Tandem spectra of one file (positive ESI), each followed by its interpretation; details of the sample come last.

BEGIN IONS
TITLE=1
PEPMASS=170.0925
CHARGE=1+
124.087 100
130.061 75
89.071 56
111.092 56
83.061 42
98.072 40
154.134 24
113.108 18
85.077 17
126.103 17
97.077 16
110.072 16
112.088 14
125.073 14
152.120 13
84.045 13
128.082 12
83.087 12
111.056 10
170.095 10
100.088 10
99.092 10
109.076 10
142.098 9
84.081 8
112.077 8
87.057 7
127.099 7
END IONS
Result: Likely formula C7H11N3O2 ([M+H]+, ion C7H12N3O2+). Estimated probability 0.82. Elutes at 455 s.

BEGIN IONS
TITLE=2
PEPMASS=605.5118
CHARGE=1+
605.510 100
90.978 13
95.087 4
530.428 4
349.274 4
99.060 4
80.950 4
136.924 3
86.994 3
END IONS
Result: No annotation. Elutes at 449 s.

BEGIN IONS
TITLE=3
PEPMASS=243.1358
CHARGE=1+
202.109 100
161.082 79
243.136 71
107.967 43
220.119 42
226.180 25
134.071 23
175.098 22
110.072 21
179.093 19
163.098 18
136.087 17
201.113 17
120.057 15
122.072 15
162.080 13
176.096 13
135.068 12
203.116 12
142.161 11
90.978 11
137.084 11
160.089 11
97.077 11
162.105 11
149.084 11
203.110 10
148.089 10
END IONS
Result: The ion is C12H15N6+. Another ion of the same compound would help confirm this. Estimated probability 0.96. Elutes at 455 s.

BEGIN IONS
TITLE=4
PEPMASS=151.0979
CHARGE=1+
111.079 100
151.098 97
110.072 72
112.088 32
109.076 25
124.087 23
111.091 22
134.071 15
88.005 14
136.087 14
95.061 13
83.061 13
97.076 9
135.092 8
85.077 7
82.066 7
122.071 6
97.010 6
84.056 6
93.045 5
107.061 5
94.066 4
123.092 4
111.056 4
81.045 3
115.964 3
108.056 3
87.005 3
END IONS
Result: Main product ions: 124.087 C6H10N3+, 112.088 C5H10N3+, 110.072 C5H8N3+, 109.076 C6H9N2+. The ion is C7H11N4+. Possibly formed in the source. Estimated probability 0.99. Elutes at 448 s.

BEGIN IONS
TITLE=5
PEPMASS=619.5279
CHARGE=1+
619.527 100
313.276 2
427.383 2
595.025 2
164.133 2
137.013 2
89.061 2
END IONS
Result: Unassigned. Elutes at 454 s.

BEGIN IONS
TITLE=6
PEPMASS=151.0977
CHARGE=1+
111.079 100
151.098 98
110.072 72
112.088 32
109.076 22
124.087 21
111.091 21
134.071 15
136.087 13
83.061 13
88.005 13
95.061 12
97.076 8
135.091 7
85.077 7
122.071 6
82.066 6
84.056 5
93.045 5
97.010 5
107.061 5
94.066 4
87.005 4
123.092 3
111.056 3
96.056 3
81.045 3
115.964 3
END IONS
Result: The ion is C7H11N4+. Possibly formed in the source. Estimated probability 0.99. Elutes at 459 s.

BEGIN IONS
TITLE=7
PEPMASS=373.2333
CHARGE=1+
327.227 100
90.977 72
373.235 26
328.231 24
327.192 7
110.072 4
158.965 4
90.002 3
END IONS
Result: Unassigned. Elutes at 451 s.

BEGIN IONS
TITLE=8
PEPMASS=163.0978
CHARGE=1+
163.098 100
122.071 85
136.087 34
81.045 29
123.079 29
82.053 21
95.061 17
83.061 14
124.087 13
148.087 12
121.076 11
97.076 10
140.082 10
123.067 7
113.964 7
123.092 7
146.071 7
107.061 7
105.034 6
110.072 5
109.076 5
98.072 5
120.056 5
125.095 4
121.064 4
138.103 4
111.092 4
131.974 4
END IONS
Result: The ion is C8H11N4+. Estimated probability 1.00. Elutes at 459 s.

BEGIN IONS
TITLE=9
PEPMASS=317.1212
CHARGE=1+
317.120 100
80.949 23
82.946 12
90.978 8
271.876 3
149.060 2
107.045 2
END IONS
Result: No confident match or formula. Elutes at 451 s.

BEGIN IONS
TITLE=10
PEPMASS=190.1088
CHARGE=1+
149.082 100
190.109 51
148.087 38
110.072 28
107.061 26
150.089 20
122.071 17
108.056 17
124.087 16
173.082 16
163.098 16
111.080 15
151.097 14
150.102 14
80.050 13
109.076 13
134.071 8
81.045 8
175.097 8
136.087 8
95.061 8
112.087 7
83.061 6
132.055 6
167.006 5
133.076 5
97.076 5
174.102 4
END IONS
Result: The ion is C9H12N5+. Estimated probability 0.97. Elutes at 444 s.

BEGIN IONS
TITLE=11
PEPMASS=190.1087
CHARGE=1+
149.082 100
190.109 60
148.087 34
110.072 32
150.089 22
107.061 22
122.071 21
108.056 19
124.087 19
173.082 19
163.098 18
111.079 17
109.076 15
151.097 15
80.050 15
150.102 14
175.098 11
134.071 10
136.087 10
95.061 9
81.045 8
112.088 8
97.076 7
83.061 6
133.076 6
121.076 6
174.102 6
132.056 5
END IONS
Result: The ion is C9H12N5+. Estimated probability 0.97. Elutes at 456 s.

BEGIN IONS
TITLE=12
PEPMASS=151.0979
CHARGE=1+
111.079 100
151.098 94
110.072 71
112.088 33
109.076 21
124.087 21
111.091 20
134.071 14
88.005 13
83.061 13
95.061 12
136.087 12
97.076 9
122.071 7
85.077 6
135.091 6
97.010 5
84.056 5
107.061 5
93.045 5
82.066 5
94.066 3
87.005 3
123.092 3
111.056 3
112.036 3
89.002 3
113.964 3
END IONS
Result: Main product ions: 124.087 C6H10N3+, 112.088 C5H10N3+, 110.072 C5H8N3+, 109.076 C6H9N2+. The ion is C7H11N4+. Estimated probability 0.99. Elutes at 454 s.

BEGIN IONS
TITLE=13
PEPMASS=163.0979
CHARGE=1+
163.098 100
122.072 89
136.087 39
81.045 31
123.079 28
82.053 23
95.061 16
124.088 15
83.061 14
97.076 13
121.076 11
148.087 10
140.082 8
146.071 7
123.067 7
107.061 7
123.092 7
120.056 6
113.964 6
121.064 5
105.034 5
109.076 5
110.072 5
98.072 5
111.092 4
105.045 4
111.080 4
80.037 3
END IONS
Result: The ion is C8H11N4+. Estimated probability 1.00. Elutes at 453 s.

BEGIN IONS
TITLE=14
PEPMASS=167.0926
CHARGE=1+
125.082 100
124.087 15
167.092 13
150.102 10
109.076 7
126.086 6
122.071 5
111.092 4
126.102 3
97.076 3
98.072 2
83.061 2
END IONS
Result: Likely formula C7H10N4O ([M+H]+, ion C7H11N4O+). Class: Organonitrogen compounds. Estimated probability 0.95. Elutes at 450 s.
Structure candidates for C7H10N4O [M+H]+, most likely first: CC(=O)Nc1nc(C)nc(C)n1 (in silico), p=6%; CC(=O)Nc1nnc(C)c(C)n1 (in silico), p=5%; N-[6-(methylamino)pyrimidin-4-yl]acetamide, CNc1cc(NC(C)=O)ncn1, p=4%; something else, p=85%

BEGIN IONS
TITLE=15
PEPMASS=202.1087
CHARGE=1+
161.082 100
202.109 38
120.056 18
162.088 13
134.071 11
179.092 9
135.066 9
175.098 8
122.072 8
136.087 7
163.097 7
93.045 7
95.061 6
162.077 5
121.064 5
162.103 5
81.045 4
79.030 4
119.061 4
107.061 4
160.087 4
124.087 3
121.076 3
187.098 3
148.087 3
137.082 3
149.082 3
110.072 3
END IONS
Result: The ion is C10H12N5+. Estimated probability 0.99. Elutes at 456 s.

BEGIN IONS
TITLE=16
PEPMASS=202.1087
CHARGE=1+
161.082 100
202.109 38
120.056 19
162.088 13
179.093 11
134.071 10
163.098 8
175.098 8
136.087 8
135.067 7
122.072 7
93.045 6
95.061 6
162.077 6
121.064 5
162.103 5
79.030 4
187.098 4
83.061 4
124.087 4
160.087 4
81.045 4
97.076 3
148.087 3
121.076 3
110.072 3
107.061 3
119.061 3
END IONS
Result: The ion is C10H12N5+. Estimated probability 0.99. Elutes at 450 s.

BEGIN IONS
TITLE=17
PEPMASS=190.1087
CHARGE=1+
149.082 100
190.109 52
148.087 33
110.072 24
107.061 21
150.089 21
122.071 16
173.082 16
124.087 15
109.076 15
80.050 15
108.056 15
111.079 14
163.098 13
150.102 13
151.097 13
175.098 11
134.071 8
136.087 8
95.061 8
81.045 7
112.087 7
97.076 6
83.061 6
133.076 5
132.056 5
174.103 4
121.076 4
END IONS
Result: Main product ions: 149.082 C7H9N4+, 148.087 C8H10N3+, 110.072 C5H8N3+. The ion is C9H12N5+. Estimated probability 0.99. Elutes at 450 s.

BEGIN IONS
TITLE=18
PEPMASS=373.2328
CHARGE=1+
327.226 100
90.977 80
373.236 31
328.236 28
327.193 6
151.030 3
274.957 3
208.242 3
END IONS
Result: No confident match or formula. Elutes at 457 s.

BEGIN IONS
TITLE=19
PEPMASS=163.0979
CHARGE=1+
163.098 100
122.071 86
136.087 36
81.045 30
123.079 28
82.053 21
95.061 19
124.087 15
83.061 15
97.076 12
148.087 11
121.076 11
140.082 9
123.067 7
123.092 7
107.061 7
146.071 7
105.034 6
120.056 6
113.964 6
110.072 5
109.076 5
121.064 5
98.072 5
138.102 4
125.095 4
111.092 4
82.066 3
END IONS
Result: Fragment formulas: 136.087 C7H10N3+, 122.071 C6H8N3+, 81.045 C4H5N2+. The ion is C8H11N4+. Estimated probability 1.00. Elutes at 447 s.

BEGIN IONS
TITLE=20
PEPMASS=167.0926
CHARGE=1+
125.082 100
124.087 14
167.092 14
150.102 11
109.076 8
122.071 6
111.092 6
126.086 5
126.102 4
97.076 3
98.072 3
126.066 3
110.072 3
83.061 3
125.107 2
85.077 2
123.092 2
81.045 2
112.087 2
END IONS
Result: Fragment formulas: 125.082 C5H9N4+, 124.087 C6H10N3+, 122.071 C6H8N3+, 109.076 C6H9N2+. Likely formula C7H10N4O ([M+H]+, ion C7H11N4O+). Estimated probability 0.94. Elutes at 456 s.
Structure candidates for C7H10N4O [M+H]+, most likely first: CC(=O)Nc1nc(C)nc(C)n1 (in silico), p=6%; CC(=O)Nc1nnc(C)c(C)n1 (in silico), p=5%; N-[6-(methylamino)pyrimidin-4-yl]acetamide, CNc1cc(NC(C)=O)ncn1, p=4%; something else, p=85%

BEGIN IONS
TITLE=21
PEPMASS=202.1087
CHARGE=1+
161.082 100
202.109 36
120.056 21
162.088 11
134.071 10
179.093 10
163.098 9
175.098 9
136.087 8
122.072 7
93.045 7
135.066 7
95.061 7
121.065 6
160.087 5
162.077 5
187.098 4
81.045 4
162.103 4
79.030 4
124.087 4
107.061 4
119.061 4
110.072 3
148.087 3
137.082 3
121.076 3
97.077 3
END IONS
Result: The ion is C10H12N5+. Estimated probability 0.99. Elutes at 444 s.

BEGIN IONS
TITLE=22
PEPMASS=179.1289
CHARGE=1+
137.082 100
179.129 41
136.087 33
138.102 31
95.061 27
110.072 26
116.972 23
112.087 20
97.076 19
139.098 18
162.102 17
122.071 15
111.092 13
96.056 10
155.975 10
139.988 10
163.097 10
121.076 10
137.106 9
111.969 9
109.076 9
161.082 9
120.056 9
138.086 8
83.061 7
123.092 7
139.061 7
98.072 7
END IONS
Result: The ion is C9H15N4+. Estimated probability 1.00. Elutes at 454 s.

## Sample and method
Instrument: Q Exactive
Run type: blank
Project: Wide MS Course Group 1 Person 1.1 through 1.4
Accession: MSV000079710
